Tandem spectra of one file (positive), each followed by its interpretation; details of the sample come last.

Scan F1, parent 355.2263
79.0548 80 C6H7+
81.0704 99 C6H9+
91.0546 100 C7H7+
93.0703 93 C7H9+
95.0860 92 C7H11+
105.0702 92 C8H9+
107.0858 76 C8H11+
109.0651 61 C7H9O+
117.0701 72 C9H9+
119.0857 83 C9H11+
123.0806 61 C8H11O+
131.0856 84 C10H11+
133.1012 75 C10H13+
137.0596 78 C8H9O2+
143.0854 60 C11H11+
145.1011 65 C11H13+
323.1948 58
355.2268 95 C23H31O3+ precursor
What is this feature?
The ion is C23H31O3+. Retention 631 s.

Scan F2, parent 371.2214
79.0548 51 C6H7+
81.0705 51 C6H9+
91.0578 58
93.0704 52 C7H9+
95.0860 48 C7H11+
105.0702 51 C8H9+
107.0495 45 C7H7O+
107.0859 40 C8H11+
109.0651 100 C7H9O+
117.0701 37 C9H9+
119.0857 48 C9H11+
129.0699 47 C10H9+
131.0856 53 C10H11+
135.0804 36 C9H11O+
143.0856 41 C11H11+
147.0804 50 C10H11O+
285.0095 60
371.2200 64 C23H31O4+ precursor
Annotation?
The ion is C23H31O4+. Retention 628 s.

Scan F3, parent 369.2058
91.0547 19 C7H7+
107.0495 55 C7H7O+
109.0651 28 C7H9O+
115.0392 27 C5H7O3+
155.0855 21 C12H11+
157.0648 25 C11H9O+
167.0703 22 C9H11O3+
171.0803 34 C12H11O+ (C11H18O3 lost)
173.0961 33 C12H13O+ (C11H16O3 lost)
175.0753 26 C11H11O2+ (C12H18O2 lost)
195.0805 23 C14H11O+ (C9H18O3 lost)
199.0753 100 C13H11O2+ (C10H18O2 lost)
213.0910 36 C14H13O2+ (C9H16O2 lost)
215.1066 38 C14H15O2+ (C9H14O2 lost)
241.0857 29 C15H13O3+ (C8H16O lost)
273.1119 27 C16H17O4+ (C7H12 lost)
337.1796 33 C22H25O3+ (CH4O lost)
369.2052 73 C23H29O4+ precursor
Best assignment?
The ion is C23H29O4+. Retention 628 s.

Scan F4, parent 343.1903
79.0548 18 C6H7+
81.0705 23 C6H9+
91.0547 20 C7H7+
93.0703 19 C7H9+
105.0702 20 C8H9+
109.0651 27 C7H9O+
119.0857 18 C9H11+
121.0649 22 C8H9O+
157.1011 20 C12H13+ (C9H14O4 lost)
163.0753 20 C10H11O2+ (C11H16O2 lost)
173.0960 18 C12H13O+ (C9H14O3 lost)
215.1066 32 C14H15O2+ (C7H12O2 lost)
227.1065 20 C15H15O2+ (C6H12O2 lost)
269.1534 31 C18H21O2+ (C3H6O2 lost)
273.1847 23 C18H25O2+ (C3H2O2 lost)
283.1690 18 C19H23O2+ (C2H4O2 lost)
311.1639 100 C20H23O3+ (CH4O lost)
343.1898 44 C21H27O4+ precursor
What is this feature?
The ion is C21H27O4+. Retention 628 s.

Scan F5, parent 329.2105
79.0548 49 C6H7+
81.0704 44 C6H9+
91.0546 49 C7H7+
93.0703 53 C7H9+
95.0859 38 C7H11+
105.0701 59 C8H9+
107.0858 49 C8H11+
119.0856 42 C9H11+
121.1013 39 C9H13+
131.0855 66 C10H11+ (C11H18O3 lost)
143.0854 41 C11H11+ (C10H18O3 lost)
145.1011 35 C11H13+ (C10H16O3 lost)
149.0960 93 C10H13O+ (C11H16O2 lost)
161.0959 40 C11H13O+ (C10H16O2 lost)
213.1271 61 C15H17O+ (C6H12O2 lost)
279.1738 38 C20H23O+ (CH6O2 lost)
297.1844 100 C20H25O2+ (CH4O lost)
329.2100 51 C21H29O3+ precursor
Best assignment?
The ion is C21H29O3+. Retention 643 s.

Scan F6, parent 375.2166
79.0548 22 C6H7+
81.0705 26 C6H9+
91.0547 25 C7H7+
93.0704 29 C7H9+
105.0702 29 C8H9+
107.0859 22 C8H11+
115.0756 45 C6H11O2+
119.0857 28 C9H11+
131.0856 27 C10H11+
133.1012 29 C10H13+
135.0804 21 C9H11O+
143.0703 63 C7H11O3+
145.1012 21 C11H13+
157.1011 100 C12H13+
269.1534 24 C18H21O2+ (C4H10O3 lost)
283.1691 56 C19H23O2+ (C3H8O3 lost)
311.1642 34 C20H23O3+ (C2H8O2 lost)
315.1952 28 C20H27O3+ (C2H4O2 lost)
Annotation?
The ion is C22H31O5+. Retention 627 s.

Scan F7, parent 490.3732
81.0704 1
86.0970 4
93.0704 1
95.0860 1
104.1073 100 C5H14NO+
132.1019 20 C6H14NO2+
149.0960 1
490.3737 88 C26H52NO7+ precursor
What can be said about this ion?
The ion is C26H52NO7+. Retention 639 s.

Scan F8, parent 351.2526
81.0704 10 C6H9+
93.0703 12 C7H9+
95.0859 6 C7H11+
105.0701 5 C8H9+
107.0857 10 C8H11+
119.0856 5 C9H11+
121.1012 24 C9H13+
133.1011 5 C10H13+
135.1167 6 C10H15+
147.1167 8 C11H15+
149.0959 35 C10H13O+
151.1116 10 C10H15O+
153.1272 13 C10H17O+ (C11H18O3 lost)
163.1115 14 C11H15O+ (C10H20O3 lost)
165.0908 7 C10H13O2+ (C11H22O2 lost)
181.1221 21 C11H17O2+ (C10H18O2 lost)
319.2263 100 C20H31O3+ (CH4O lost)
351.2521 12 C21H35O4+ precursor
Identity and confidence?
C21H35O4+; most likely C21H34O4 as [M+H]+. No structure assigned. Retention 631 s.

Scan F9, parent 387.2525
79.0548 42 C6H7+
91.0547 56 C7H7+
93.0703 60 C7H9+
105.0702 68 C8H9+
107.0858 39 C8H11+
117.0700 40 C9H9+
119.0856 100 C9H11+
129.0699 36 C10H9+
131.0855 55 C10H11+
133.1011 66 C10H13+
135.0804 36 C9H11O+
143.0854 39 C11H11+
145.1010 42 C11H13+
147.0803 33 C10H11O+
161.0959 68 C11H13O+
175.1116 38 C12H15O+
323.1999 35 C22H27O2+ (C2H8O2 lost)
351.1927 65
What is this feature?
The ion is C24H35O4+. Retention 630 s.

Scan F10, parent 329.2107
79.0548 31 C6H7+
81.0704 21 C6H9+
91.0546 26 C7H7+
93.0703 37 C7H9+
105.0701 31 C8H9+
107.0858 43 C8H11+
119.0856 25 C9H11+
121.1012 30 C9H13+
131.0855 48 C10H11+ (C11H18O3 lost)
143.0854 23 C11H11+ (C10H18O3 lost)
145.1011 22 C11H13+ (C10H16O3 lost)
149.0960 100 C10H13O+ (C11H16O2 lost)
161.0959 36 C11H13O+ (C10H16O2 lost)
173.0959 27 C12H13O+ (C9H16O2 lost)
185.0960 20 C13H13O+ (C8H16O2 lost)
213.1271 49 C15H17O+ (C6H12O2 lost)
279.1740 23 C20H23O+ (CH6O2 lost)
297.1844 44 C20H25O2+ (CH4O lost)
Annotation?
The ion is C21H29O3+. Retention 631 s.

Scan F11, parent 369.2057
81.0705 18 C6H9+
107.0495 28 C7H7O+
109.0651 34 C7H9O+
143.0491 27 C10H7O+
147.0804 38 C10H11O+
149.0961 22 C10H13O+
155.0855 24 C12H11+
157.0648 19 C11H9O+
159.0804 21 C11H11O+
173.0961 41 C12H13O+ (C11H16O3 lost)
175.0753 17 C11H11O2+ (C12H18O2 lost)
185.0596 32 C12H9O2+ (C11H20O2 lost)
187.0754 19 C12H11O2+ (C11H18O2 lost)
199.0753 24 C13H11O2+ (C10H18O2 lost)
215.1066 40 C14H15O2+ (C9H14O2 lost)
255.1377 40 C17H19O2+ (C6H10O2 lost)
337.1797 100 C22H25O3+ (CH4O lost)
369.2054 68 C23H29O4+ precursor
Annotation?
The ion is C23H29O4+. Retention 634 s.

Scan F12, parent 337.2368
79.0548 6 C6H7+
81.0704 11 C6H9+
91.0547 5 C7H7+
93.0703 10 C7H9+
95.0859 10 C7H11+
105.0701 6 C8H9+
107.0858 8 C8H11+
109.0650 7 C7H9O+
111.0443 6
119.0857 6 C9H11+
121.1013 9 C9H13+
133.1011 6 C10H13+
137.0596 15
149.0960 5 C10H13O+ (C10H20O3 lost)
277.2158 18
305.2108 20
319.2265 36 C20H31O3+ (H2O lost)
337.2369 100 C20H33O4+ precursor
Annotation?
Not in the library, but it fragments like 8-[3-oxo-2-[(E)-pent-2-enyl]cyclopenten-1-yl]octanoic acid (CCC=CCC1=C(CCCCCCCC(=O)O)CCC1=O) offset by +44.0262 = +C2H4O. Likely C20H32O4, observed as [M+H]+. The scaffold is a hypothesis. Retention 633 s.

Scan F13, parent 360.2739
81.0704 4 C6H9+
83.0496 8 C5H7O+
95.0859 8 C7H11+
107.0858 3
109.0650 4 C7H9O+
109.1014 4 C8H13+
121.1012 3
123.1168 4
135.1167 3
139.0752 19 C8H11O2+
149.1323 5 C11H17+
223.2053 26 C15H27O+ (C4H11NO4 lost)
233.1896 6 C16H25O+ (C3H13NO4 lost)
251.2002 29 C16H27O2+ (C3H11NO3 lost)
261.1846 10 C17H25O2+ (C2H13NO3 lost)
279.1950 100 C17H27O3+ (C2H11NO2 lost)
297.2056 63 C17H29O4+ (C2H9NO lost)
311.2211 9 C18H31O4+ (CH7NO lost)
What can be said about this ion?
The ion is C19H38NO5+. Retention 634 s.

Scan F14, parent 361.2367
79.0548 39 C6H7+
81.0704 53 C6H9+
91.0547 40 C7H7+
93.0703 41 C7H9+
95.0860 34 C7H11+
105.0702 52 C8H9+
107.0859 35 C8H11+
109.0651 58 C7H9O+
117.0701 31 C9H9+
119.0857 48 C9H11+
129.0184 37 C5H5O4+
131.0856 39 C10H11+
133.1012 33 C10H13+
145.1012 33 C11H13+
147.0804 32 C10H11O+
245.1535 51 C16H21O2+ (C6H12O2 lost)
297.1842 34 C20H25O2+ (C2H8O2 lost)
361.2369 100 C22H33O4+ precursor
Best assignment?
The ion is C22H33O4+. Retention 629 s.

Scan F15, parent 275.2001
79.0548 21 C6H7+ (C12H20O2 lost)
81.0705 28 C6H9+ (C12H18O2 lost)
91.0547 56 C7H7+ (C11H20O2 lost)
93.0703 25 C7H9+ (C11H18O2 lost)
95.0860 29 C7H11+ (C11H16O2 lost)
105.0702 48 C8H9+ (C10H18O2 lost)
107.0859 24 C8H11+ (C10H16O2 lost)
119.0857 46 C9H11+ (C9H16O2 lost)
121.1013 30 C9H13+ (C9H14O2 lost)
131.0856 33 C10H11+ (C8H16O2 lost)
133.1012 47 C10H13+ (C8H14O2 lost)
145.1012 29 C11H13+ (C7H14O2 lost)
147.1168 31 C11H15+ (C7H12O2 lost)
159.1167 24 C12H15+ (C6H12O2 lost)
173.1325 32 C13H17+ (C5H10O2 lost)
197.1325 26 C15H17+ (C3H10O2 lost)
215.1432 21 C15H19O+ (C3H8O lost)
275.2007 100 C18H27O2+ precursor
What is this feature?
The ion is C18H27O2+. Retention 626 s.

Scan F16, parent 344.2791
76.0399 100 C2H6NO2+
81.0704 22 C6H9+
83.0861 14 C6H11+
93.0704 10 C7H9+
95.0860 20 C7H11+
97.1016 16 C7H13+
107.0858 11 C8H11+
109.1014 11 C8H13+
121.1013 20 C9H13+
135.1168 17 C10H15+
149.1324 9 C11H17+ (C8H21NO4 lost)
233.2260 10 C17H29+ (C2H9NO4 lost)
270.1567 9
277.2158 19 C18H29O2+ (CH9NO2 lost)
280.1987 20
295.2263 42 C18H31O3+ (CH7NO lost)
312.1672 19
326.2687 29 C19H36NO3+ (H2O lost)
Best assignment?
The ion is C19H38NO4+. Retention 634 s.

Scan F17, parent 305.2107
79.0548 30 C6H7+
81.0704 44 C6H9+
91.0547 39 C7H7+
93.0703 41 C7H9+
95.0859 33 C7H11+
105.0702 37 C8H9+
107.0858 31 C8H11+ (C11H18O3 lost)
109.0651 29 C7H9O+ (C12H20O2 lost)
117.0701 33 C9H9+ (C10H20O3 lost)
119.0857 49 C9H11+ (C10H18O3 lost)
131.0855 42 C10H11+ (C9H18O3 lost)
133.1012 33 C10H13+ (C9H16O3 lost)
145.1011 37 C11H13+ (C8H16O3 lost)
157.1011 38 C12H13+ (C7H16O3 lost)
161.0958 33 C11H13O+ (C8H16O2 lost)
171.1167 30 C13H15+ (C6H14O3 lost)
273.1846 100
305.2117 44 C19H29O3+ precursor
Identity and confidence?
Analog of nandrolone (CC12CCC3C4=C(CCC3C1CCC2O)CC(=O)CC4); mass difference +30.0106, +CH2O. So [M+H]+ of C19H28O3. Treat the relationship as a lead only. Co-elutes with F12, which gives this ion as a fragment: possibly formed in the source. Retention 633 s.

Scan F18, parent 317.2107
79.0548 59 C6H7+
81.0704 67 C6H9+
91.0547 86 C7H7+
93.0703 73 C7H9+
95.0860 84 C7H11+
105.0702 97 C8H9+
107.0858 60 C8H11+
109.0651 53 C7H9O+
117.0701 61 C9H9+
119.0857 100 C9H11+ (C11H18O3 lost)
129.0699 58 C10H9+ (C10H20O3 lost)
131.0856 84 C10H11+ (C10H18O3 lost)
133.1012 87 C10H13+ (C10H16O3 lost)
143.0856 58 C11H11+ (C9H18O3 lost)
145.1011 60 C11H13+ (C9H16O3 lost)
285.1487 56
285.1848 52 C19H25O2+ (CH4O lost)
317.2111 94 C20H29O3+ precursor
Annotation?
C20H29O3+; most likely C20H28O3 as [M+H]+. No structure assigned. Retention 634 s.
Ranked candidates for C20H28O3 [M+H]+: 0.10 CC(C)c1ccc2c(c1)C(O)CC1C(C)(C(=O)O)CCCC21C | 0.03 CCC=CCC=CC=CC=CC1OC(=O)CCCC=CCC1O | 0.87 other

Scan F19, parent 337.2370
79.0548 16 C6H7+
81.0704 34 C6H9+
91.0547 16 C7H7+
93.0703 29 C7H9+
95.0859 30 C7H11+
105.0702 20 C8H9+
107.0858 22 C8H11+
109.0651 17 C7H9O+
119.0857 24 C9H11+
121.1013 22 C9H13+
133.1012 18 C10H13+
135.0804 15 C9H11O+
137.0597 94 C8H9O2+
145.1011 17 C11H13+ (C9H20O4 lost)
273.1847 17 C18H25O2+ (C2H8O2 lost)
305.2108 100 C19H29O3+ (CH4O lost)
323.2214 17 C19H31O4+ (CH2 lost)
337.2371 82 C20H33O4+ precursor
Which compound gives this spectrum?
The ion is C20H33O4+. Retention 627 s.

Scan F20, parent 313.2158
81.0704 49 C6H9+
91.0547 90 C7H7+
93.0703 39 C7H9+
95.0860 44 C7H11+
105.0702 35 C8H9+
117.0700 34 C9H9+ (C12H20O2 lost)
119.0856 36 C9H11+ (C12H18O2 lost)
129.0699 47 C10H9+ (C11H20O2 lost)
131.0855 38 C10H11+ (C11H18O2 lost)
143.0855 52 C11H11+ (C10H18O2 lost)
157.1011 44 C12H13+ (C9H16O2 lost)
169.1010 34 C13H13+ (C8H16O2 lost)
171.1166 43 C13H15+ (C8H14O2 lost)
183.1168 34 C14H15+ (C7H14O2 lost)
239.1794 32 C18H23+ (C3H6O2 lost)
263.1787 38 C20H23+ (CH6O2 lost)
281.1898 50 C20H25O+ (CH4O lost)
313.2162 100 C21H29O2+ precursor
What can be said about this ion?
The ion is C21H29O2+. Retention 633 s.

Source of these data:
Source given for the study: environmental samples
Instrument: Q Exactive
Material: seawater dissolved organic matter
Method: IODA acquisition, positive mode
Data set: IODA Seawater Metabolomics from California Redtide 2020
Keywords: DOM, Redtide, California, IODA, DDA, LC-MS/MS
